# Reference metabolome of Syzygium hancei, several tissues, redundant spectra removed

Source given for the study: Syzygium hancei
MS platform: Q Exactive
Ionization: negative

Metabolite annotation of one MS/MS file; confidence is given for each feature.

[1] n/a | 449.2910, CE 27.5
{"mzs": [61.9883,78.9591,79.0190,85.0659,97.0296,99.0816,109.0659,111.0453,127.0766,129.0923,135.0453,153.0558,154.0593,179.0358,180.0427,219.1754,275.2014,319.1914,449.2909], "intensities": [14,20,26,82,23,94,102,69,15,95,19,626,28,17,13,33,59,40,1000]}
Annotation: The ion is C26H41O6-. Estimated probability 0.98.
Peak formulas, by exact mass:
  79.0190 C5H3O-
  85.0659 C5H9O-
  99.0816 C6H11O-
  109.0659 C7H9O-
  111.0453 C6H7O2-
  129.0923 C7H13O2-
  153.0558 C8H9O3-
  219.1754 C15H23O-
  275.2014 C18H27O2-
  319.1914 C19H27O4-
  449.2909 precursor

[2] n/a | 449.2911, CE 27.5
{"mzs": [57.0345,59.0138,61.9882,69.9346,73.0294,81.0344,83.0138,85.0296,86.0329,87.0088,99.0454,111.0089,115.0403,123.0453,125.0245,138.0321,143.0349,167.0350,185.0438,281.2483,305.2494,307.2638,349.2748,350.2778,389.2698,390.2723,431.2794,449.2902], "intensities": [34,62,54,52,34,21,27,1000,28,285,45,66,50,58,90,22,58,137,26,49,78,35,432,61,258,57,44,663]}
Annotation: The ion is C26H41O6-. Estimated probability 1.00.
Peak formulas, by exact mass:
  59.0138 C2H3O2-
  85.0296 C4H5O2-
  87.0088 C3H3O3-
  99.0454 C5H7O2-
  111.0089 C5H3O3-
  115.0403 C5H7O3-
  123.0453 C7H7O2-
  125.0245 C6H5O3-
  143.0349 C6H7O4-
  167.0350 C8H7O4-
  281.2483 C18H33O2-
  305.2494 C20H33O2-
  349.2748 C22H37O3-
  389.2698 C24H37O4- (loss of C2H4O2)
  449.2902 precursor

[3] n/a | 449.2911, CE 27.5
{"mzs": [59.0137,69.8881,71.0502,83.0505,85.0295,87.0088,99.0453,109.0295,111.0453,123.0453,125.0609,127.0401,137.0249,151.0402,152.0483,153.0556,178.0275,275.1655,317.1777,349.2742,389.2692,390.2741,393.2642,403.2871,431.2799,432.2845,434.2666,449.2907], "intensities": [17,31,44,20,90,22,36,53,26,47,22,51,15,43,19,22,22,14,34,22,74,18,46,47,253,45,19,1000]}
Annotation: The ion is C26H41O6-. Estimated probability 0.99.
Peak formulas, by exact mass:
  59.0137 C2H3O2-
  71.0502 C4H7O-
  83.0505 C5H7O-
  85.0295 C4H5O2-
  87.0088 C3H3O3-
  99.0453 C5H7O2-
  109.0295 C6H5O2-
  111.0453 C6H7O2-
  123.0453 C7H7O2-
  125.0609 C7H9O2-
  127.0401 C6H7O3-
  137.0249 C7H5O3-
  151.0402 C8H7O3-
  153.0556 C8H9O3-
  275.1655 C17H23O3-
  403.2871 C25H39O4- (loss of CH2O2)
  431.2799 C26H39O5- (loss of H2O)
  449.2907 precursor

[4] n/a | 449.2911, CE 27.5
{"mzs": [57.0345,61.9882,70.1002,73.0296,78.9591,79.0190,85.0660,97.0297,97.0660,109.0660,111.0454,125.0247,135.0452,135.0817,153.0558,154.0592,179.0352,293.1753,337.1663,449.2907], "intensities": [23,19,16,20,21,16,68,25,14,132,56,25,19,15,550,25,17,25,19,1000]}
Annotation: The ion is C26H41O6-. Estimated probability 0.98.
Peak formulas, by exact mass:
  57.0345 C3H5O-
  85.0660 C5H9O-
  97.0297 C5H5O2-
  109.0660 C7H9O-
  111.0454 C6H7O2-
  125.0247 C6H5O3-
  153.0558 C8H9O3-
  449.2907 precursor

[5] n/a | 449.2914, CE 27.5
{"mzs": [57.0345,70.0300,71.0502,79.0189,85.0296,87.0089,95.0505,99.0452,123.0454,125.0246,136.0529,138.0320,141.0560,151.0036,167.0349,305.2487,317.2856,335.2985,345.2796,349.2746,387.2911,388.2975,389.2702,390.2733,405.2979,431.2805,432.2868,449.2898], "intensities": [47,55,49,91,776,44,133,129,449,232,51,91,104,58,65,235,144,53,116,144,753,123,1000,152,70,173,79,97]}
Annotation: The ion is C26H41O6-. Estimated probability 0.97.
Peak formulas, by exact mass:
  57.0345 C3H5O-
  71.0502 C4H7O-
  79.0189 C5H3O-
  85.0296 C4H5O2-
  87.0089 C3H3O3-
  95.0505 C6H7O-
  99.0452 C5H7O2-
  123.0454 C7H7O2-
  125.0246 C6H5O3-
  141.0560 C7H9O3-
  167.0349 C8H7O4-
  305.2487 C20H33O2-
  317.2856 C22H37O-
  345.2796 C23H37O2-
  349.2746 C22H37O3-
  387.2911 C25H39O3- (loss of CH2O3)
  389.2702 C24H37O4- (loss of C2H4O2)
  431.2805 C26H39O5- (loss of H2O)
  449.2898 precursor

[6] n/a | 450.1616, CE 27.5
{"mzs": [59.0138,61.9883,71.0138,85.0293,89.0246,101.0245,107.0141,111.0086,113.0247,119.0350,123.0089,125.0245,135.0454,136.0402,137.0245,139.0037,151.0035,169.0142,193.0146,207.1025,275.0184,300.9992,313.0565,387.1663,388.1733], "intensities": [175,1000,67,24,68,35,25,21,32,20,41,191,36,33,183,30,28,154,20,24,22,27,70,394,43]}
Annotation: Precursor ion composition C18H28NO12-; no structure assigned.
Peak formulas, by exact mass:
  59.0138 C2H3O2-
  71.0138 C3H3O2-
  89.0246 C3H5O3-
  125.0245 C6H5O3-
  137.0245 C7H5O3-
  169.0142 C7H5O5-

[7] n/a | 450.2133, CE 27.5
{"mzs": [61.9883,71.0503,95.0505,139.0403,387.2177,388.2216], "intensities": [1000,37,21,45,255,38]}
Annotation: Tentative composition C23H32NO8-. Estimated probability 0.74.
Peak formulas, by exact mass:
  139.0403 C7H7O3-

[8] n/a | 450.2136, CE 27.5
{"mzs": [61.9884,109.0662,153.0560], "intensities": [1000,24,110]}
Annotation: The ion is C23H32NO8-. Class: Steroids and steroid derivatives. Estimated probability 0.92.
Peak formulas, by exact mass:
  153.0560 C8H9O3-

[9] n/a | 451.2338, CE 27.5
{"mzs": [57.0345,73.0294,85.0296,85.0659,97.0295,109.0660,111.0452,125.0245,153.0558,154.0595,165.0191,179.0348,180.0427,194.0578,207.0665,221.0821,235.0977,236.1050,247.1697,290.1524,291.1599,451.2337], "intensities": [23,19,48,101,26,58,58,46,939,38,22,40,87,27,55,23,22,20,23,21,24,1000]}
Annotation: Likely formula C24H36O8 ([M-H]-, ion C24H35O8-). Estimated probability 0.99.
Peak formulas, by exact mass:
  85.0296 C4H5O2-
  85.0659 C5H9O-
  109.0660 C7H9O-
  111.0452 C6H7O2-
  125.0245 C6H5O3-
  153.0558 C8H9O3-
  179.0348 C9H7O4-
  207.0665 C11H11O4-
  451.2337 precursor

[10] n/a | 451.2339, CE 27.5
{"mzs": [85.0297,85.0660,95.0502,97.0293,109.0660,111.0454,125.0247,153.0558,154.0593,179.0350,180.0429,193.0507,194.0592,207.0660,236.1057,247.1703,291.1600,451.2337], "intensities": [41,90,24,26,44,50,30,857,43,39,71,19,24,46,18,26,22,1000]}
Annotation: Likely formula C24H36O8 ([M-H]-, ion C24H35O8-). Estimated probability 0.99.
Peak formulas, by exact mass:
  85.0297 C4H5O2-
  85.0660 C5H9O-
  109.0660 C7H9O-
  111.0454 C6H7O2-
  153.0558 C8H9O3-
  179.0350 C9H7O4-
  207.0660 C11H11O4-
  451.2337 precursor

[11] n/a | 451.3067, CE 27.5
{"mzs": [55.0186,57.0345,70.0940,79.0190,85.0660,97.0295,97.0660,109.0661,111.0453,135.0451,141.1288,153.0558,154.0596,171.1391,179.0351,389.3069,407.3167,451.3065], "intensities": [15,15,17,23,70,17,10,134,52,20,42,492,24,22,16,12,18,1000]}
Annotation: Likely formula C26H44O6 ([M-H]-, ion C26H43O6-). Estimated probability 0.93.
Peak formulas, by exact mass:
  79.0190 C5H3O-
  85.0660 C5H9O-
  109.0661 C7H9O-
  111.0453 C6H7O2-
  135.0451 C8H7O2-
  141.1288 C9H17O-
  153.0558 C8H9O3-
  171.1391 C10H19O2-
  451.3065 precursor

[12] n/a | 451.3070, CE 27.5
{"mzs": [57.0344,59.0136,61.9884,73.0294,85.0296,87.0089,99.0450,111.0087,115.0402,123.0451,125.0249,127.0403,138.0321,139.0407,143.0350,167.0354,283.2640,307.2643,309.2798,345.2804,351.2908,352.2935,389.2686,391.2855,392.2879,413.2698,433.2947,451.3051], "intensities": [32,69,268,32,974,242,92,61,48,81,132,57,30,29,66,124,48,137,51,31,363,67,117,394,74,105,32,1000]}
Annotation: Tentative composition C26H43O6-. Estimated probability 0.89.
Peak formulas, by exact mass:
  59.0136 C2H3O2-
  85.0296 C4H5O2-
  87.0089 C3H3O3-
  99.0450 C5H7O2-
  111.0087 C5H3O3-
  115.0402 C5H7O3-
  123.0451 C7H7O2-
  125.0249 C6H5O3-
  127.0403 C6H7O3-
  143.0350 C6H7O4-
  167.0354 C8H7O4-
  283.2640 C18H35O2-
  307.2643 C20H35O2-
  309.2798 C20H37O2-
  351.2908 C22H39O3-
  391.2855 C24H39O4- (loss of C2H4O2)
  451.3051 precursor

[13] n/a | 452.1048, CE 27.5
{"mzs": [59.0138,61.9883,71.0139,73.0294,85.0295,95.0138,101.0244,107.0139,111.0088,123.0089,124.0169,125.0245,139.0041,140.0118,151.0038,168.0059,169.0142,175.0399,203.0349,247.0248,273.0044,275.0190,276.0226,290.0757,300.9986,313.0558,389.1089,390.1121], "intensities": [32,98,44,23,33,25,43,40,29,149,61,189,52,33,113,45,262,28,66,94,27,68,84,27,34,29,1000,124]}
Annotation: Unassigned.

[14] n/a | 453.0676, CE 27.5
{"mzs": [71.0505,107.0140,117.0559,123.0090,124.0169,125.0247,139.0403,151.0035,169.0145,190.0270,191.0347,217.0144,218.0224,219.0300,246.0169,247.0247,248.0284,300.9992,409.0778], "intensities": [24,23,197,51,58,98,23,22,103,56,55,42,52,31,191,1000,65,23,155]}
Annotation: Likely formula C19H18O13 ([M-H]-, ion C19H17O13-). Estimated probability 0.95.
Peak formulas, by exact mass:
  117.0559 C5H9O3-
  125.0247 C6H5O3-
  169.0145 C7H5O5-
  191.0347 C10H7O4-
  247.0247 C12H7O6-
  409.0778 C18H17O11- (loss of CO2)

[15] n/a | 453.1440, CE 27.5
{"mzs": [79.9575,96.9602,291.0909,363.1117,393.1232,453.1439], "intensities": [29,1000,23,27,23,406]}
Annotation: The ion is C18H29O11S-. Estimated probability 0.99.
Peak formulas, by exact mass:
  96.9602 HO4S-
  453.1439 precursor

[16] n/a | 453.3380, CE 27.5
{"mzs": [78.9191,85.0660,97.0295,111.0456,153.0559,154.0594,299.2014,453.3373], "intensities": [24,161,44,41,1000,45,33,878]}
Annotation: Tentative composition C30H45O3-. Estimated probability 0.52.
Peak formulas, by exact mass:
  85.0660 C5H9O-
  97.0295 C5H5O2-
  111.0456 C6H7O2-
  153.0559 C8H9O3-
  453.3373 precursor

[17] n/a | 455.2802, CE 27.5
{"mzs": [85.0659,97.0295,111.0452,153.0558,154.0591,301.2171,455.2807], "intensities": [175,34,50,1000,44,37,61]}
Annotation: Likely formula C28H40O5 ([M-H]-, ion C28H39O5-). Class: Fatty Acyls. Estimated probability 0.99.
Peak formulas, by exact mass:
  85.0659 C5H9O-
  111.0452 C6H7O2-
  153.0558 C8H9O3-
  455.2807 precursor
Ranked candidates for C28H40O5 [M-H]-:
  CCC=CCC=CCC=CCCCCCCCC1(O)CC(=O)c2c(O)c(C)c(O)c(C)c2O1 49%
  not listed 51%

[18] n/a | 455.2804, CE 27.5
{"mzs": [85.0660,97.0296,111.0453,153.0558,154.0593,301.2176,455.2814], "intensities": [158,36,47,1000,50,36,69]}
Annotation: Likely formula C28H40O5 ([M-H]-, ion C28H39O5-). Class: Fatty Acyls. Estimated probability 0.99.
Peak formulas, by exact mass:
  85.0660 C5H9O-
  111.0453 C6H7O2-
  153.0558 C8H9O3-
  455.2814 precursor
Ranked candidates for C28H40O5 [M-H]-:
  CCC=CCC=CCC=CCCCCCCCC1(O)CC(=O)c2c(O)c(C)c(O)c(C)c2O1 49%
  not listed 51%

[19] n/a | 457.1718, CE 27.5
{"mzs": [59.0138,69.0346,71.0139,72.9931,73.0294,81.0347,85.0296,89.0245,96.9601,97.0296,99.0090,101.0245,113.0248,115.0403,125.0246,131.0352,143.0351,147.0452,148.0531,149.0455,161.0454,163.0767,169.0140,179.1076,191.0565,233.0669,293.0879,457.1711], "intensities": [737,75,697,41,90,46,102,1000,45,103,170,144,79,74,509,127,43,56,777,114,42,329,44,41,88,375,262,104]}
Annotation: The ion is C21H29O11-. Class: Organooxygen compounds. Estimated probability 1.00.
Peak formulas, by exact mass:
  59.0138 C2H3O2-
  69.0346 C4H5O-
  71.0139 C3H3O2-
  72.9931 C2HO3-
  73.0294 C3H5O2-
  81.0347 C5H5O-
  85.0296 C4H5O2-
  89.0245 C3H5O3-
  97.0296 C5H5O2-
  99.0090 C4H3O3-
  101.0245 C4H5O3-
  113.0248 C5H5O3-
  115.0403 C5H7O3-
  125.0246 C6H5O3-
  131.0352 C5H7O4-
  143.0351 C6H7O4-
  147.0452 C9H7O2-
  148.0531 C9H8O2-•
  149.0455 C5H9O5-
  161.0454 C6H9O5-
  163.0767 C10H11O2-
  169.0140 C7H5O5-
  179.1076 C11H15O2-
  191.0565 C7H11O6-
  233.0669 C9H13O7-
  293.0879 C11H17O9-
  457.1711 precursor

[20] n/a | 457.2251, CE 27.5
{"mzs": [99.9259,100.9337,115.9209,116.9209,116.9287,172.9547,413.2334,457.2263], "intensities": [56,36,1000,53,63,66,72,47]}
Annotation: Unknown.

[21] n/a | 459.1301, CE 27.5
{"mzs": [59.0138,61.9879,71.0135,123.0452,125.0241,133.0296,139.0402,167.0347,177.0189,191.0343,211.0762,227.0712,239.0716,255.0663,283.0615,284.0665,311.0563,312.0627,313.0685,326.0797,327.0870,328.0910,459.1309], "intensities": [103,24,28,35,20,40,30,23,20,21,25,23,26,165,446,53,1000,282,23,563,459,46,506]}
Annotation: Likely formula C23H24O10 ([M-H]-, ion C23H23O10-). Estimated probability 0.99.
Peak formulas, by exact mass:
  59.0138 C2H3O2-
  133.0296 C8H5O2-
  255.0663 C15H11O4-
  283.0615 C16H11O5-
  311.0563 C17H11O6-
  326.0797 C18H14O6-•
  327.0870 C18H15O6-
  459.1309 precursor

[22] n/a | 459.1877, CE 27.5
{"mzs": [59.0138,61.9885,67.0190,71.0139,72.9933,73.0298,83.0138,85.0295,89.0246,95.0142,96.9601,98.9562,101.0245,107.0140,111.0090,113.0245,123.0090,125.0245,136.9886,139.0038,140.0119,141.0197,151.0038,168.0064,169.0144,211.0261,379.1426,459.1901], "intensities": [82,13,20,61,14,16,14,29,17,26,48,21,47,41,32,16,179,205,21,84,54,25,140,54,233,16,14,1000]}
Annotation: Likely formula C21H32O11 ([M-H]-, ion C21H31O11-). Estimated probability 0.99.
Peak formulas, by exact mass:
  59.0138 C2H3O2-
  67.0190 C4H3O-
  71.0139 C3H3O2-
  72.9933 C2HO3-
  73.0298 C3H5O2-
  83.0138 C4H3O2-
  85.0295 C4H5O2-
  89.0246 C3H5O3-
  95.0142 C5H3O2-
  101.0245 C4H5O3-
  111.0090 C5H3O3-
  113.0245 C5H5O3-
  125.0245 C6H5O3-
  140.0119 C6H4O4-•
  141.0197 C6H5O4-
  168.0064 C7H4O5-•
  169.0144 C7H5O5-
  211.0261 C9H7O6-
  459.1901 precursor
